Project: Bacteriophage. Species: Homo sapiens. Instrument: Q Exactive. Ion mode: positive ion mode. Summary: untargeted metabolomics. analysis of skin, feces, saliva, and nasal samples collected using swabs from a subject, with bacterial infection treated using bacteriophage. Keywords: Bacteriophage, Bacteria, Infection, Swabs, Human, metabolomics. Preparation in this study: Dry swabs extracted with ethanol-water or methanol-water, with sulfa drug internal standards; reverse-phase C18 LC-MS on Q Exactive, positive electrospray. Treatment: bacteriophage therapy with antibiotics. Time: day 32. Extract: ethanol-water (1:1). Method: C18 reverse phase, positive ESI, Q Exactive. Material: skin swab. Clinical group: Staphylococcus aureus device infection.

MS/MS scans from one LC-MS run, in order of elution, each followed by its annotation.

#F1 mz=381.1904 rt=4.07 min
[95.049, 100] C6H7O+
[117.070, 33] C9H9+
[201.128, 33] C14H17O+
[143.085, 30] C11H11+
[381.187, 27] C20H29O7+ precursor
[121.065, 20] C8H9O+
[131.086, 19] C10H11+
[81.070, 18] C6H9+
[159.118, 17] C12H15+
[71.049, 16] C4H7O+
[119.086, 16] C9H11+
[147.080, 15] C10H11O+
[91.054, 15] C7H7+
[129.070, 15] C10H9+
Annotation: C20H29O7+; most likely C20H28O7 as [M+H]+. No structure assigned.

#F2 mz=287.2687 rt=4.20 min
[226.217, 100] C14H28NO+ loss of C2H7NO
[287.269, 18] C16H35N2O2+ precursor
[270.243, 12] C16H32NO2+ loss of NH3
[88.076, 3]
Annotation: C16H35N2O2+; most likely C16H34N2O2 as [M+H]+. No structure assigned.
Chance of each structure for C16H34N2O2 [M+H]+: N-[2-(2-hydroxyethylamino)ethyl]dodecanamide, CCCCCCCCCCCC(=O)NCCNCCO 0.23; other 0.77

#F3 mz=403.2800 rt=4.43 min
[226.217, 100] C14H28NO+
[270.243, 37] C16H32NO2+
[284.222, 22] C16H30NO3+
[229.026, 5]
[403.283, 4] C20H39N2O6+ precursor
[149.059, 2]
Annotation: C20H39N2O6+; most likely C20H38N2O6 as [M+H]+. No structure assigned.
Chance of each structure for C20H38N2O6 [M+H]+: CCCCCCCCCCCC(=O)N(CCO)CCN(CC(=O)O)CC(=O)O 0.28; CCCCCCCCCCCC(=O)NCCN(CCOCC(=O)O)CC(=O)O 0.08; other 0.64

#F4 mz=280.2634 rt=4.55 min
[280.263, 100] C18H34NO+ precursor
[81.070, 18] C6H9+
[67.055, 13] C5H7+
[95.086, 11] C7H11+
[278.249, 9]
[262.224, 8]
[71.086, 8] C5H11+
[57.070, 7] C4H9+
[82.073, 7]
[121.101, 7] C9H13+
[96.089, 6]
[250.253, 6] C17H32N+ loss of CH2O
[93.070, 6] C7H9+
[122.104, 5]
Annotation: Ion formula C18H34NO+; adduct and structure open.

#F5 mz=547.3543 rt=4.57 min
[125.096, 100]
[189.112, 61]
[97.101, 56] C7H13+
[387.238, 36]
[107.086, 22] C8H11+
[83.086, 20] C6H11+
[359.243, 19]
[227.127, 19]
[369.228, 18]
[55.055, 18] C4H7+
[143.107, 17] C8H15O2+
[217.144, 12]
[245.138, 11]
[529.335, 11]
Annotation: Formula only (level 4): C23H53FN4O5P2, [M+H]+.

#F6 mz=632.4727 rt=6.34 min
[89.060, 100]
[133.086, 60]
[57.070, 32] C4H9+
[71.086, 31] C5H11+
[165.091, 24] C10H13O2+
[333.279, 23] C22H37O2+
[85.101, 22] C6H13+
[121.065, 20] C8H9O+
[177.113, 18]
[289.252, 17] C20H33O+
[87.044, 15] C4H7O2+
[131.070, 8] C6H11O3+
[147.080, 7] C10H11O+
[527.555, 6]
Annotation: C34H66NO9+; most likely C34H62O9 as [M+NH4]+. No structure assigned.

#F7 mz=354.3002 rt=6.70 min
[354.300, 100] C21H40NO3+ precursor
[312.290, 100] C19H38NO2+ loss of C2H2O
[60.045, 33] C2H6NO+
[280.263, 27] C18H34NO+ loss of C3H6O2
[142.159, 13] C9H20N+
[83.086, 12] C6H11+
[69.070, 12] C5H9+
[245.226, 11] C18H29+
[81.070, 11] C6H9+
[95.086, 9] C7H11+
[97.101, 9] C7H13+
[263.237, 9] C18H31O+ loss of C3H9NO2
[95.016, 8]
[109.101, 7] C8H13+
Annotation: Ion formula C21H40NO3+; adduct and structure open.

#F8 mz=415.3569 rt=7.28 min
[415.357, 100] C28H47O2+ precursor
[95.086, 12] C7H11+
[81.070, 11] C6H9+
[397.346, 11] C28H45O+ loss of H2O
[175.112, 7] C12H15O+
[379.336, 5] C28H43+ loss of 2 H2O
[109.101, 5] C8H13+
[97.101, 5] C7H13+
[159.117, 5] C12H15+
[173.133, 4] C13H17+
[83.085, 4] C6H11+
[71.086, 4] C5H11+
[69.070, 4] C5H9+
[157.101, 3] C12H13+
Annotation: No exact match. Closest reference: 7-Oxocholesterol, CC(C)CCCC(C)C1CCC2C3C(=O)C=C4CC(O)CCC4(C)C3CCC12C ([M+H]+ 401.3414), shifted by +14.0157 (+CH2). (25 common, 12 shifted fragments) Ion C28H47O2+, neutral C28H46O2. Likely change: one more CH2 (methylated form or homolog). Treat the relationship as a lead only.

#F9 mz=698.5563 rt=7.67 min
[264.269, 100] C18H34N+
[252.269, 18] C17H34N+
[518.491, 11]
[594.931, 8]
[349.162, 7]
[607.109, 7]
[121.101, 7] C9H13+
[164.892, 6]
[53.000, 5]
Annotation: Lipid: HexCer 18:1;O2/16:1 (C40H75NO8, [M+H]+).

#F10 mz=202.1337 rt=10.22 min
[202.134, 100] C12H16N3+ precursor
[161.107, 5] C10H13N2+ loss of C2H3N
[185.107, 3] C12H13N2+ loss of NH3
[162.090, 2]
[162.115, 2] C10H14N2+•
[69.070, 1] C5H9+
[120.081, 1] C8H10N+ loss of C4H6N2
[98.934, 1]
[51.918, 1]
Annotation: Ion formula C12H16N3+; adduct and structure open.
